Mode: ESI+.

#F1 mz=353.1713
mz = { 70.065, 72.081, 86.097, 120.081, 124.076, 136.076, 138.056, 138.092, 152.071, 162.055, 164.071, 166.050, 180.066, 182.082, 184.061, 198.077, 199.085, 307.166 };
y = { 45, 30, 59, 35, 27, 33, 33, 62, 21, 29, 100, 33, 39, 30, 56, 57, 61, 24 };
annotation = ["C4H8N+", "C4H10N+", "C5H12N+", "C8H10N+", "C7H10NO+", "C8H10NO+", "C7H8NO2+", "C8H12NO+", "C8H10NO2+", "C9H8NO2+", "C9H10NO2+", "C8H8NO3+", "C9H10NO3+", "C9H12NO3+", "C8H10NO4+", "C9H12NO4+", "C9H13NO4+•", "C16H23N2O4+ (CH2O2 lost)"]
ID: Level 4: C17H24N2O6 | [M+H]+. Eluted at 2.4 min.

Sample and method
Sample origin: Mus musculus
Instrument: Q-Exactive
Preparation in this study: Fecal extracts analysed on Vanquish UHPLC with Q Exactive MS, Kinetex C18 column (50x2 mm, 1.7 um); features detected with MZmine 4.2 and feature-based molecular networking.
Genotype: Apoe knockout
Material: feces
Study: ApoEKO IHC mousegut
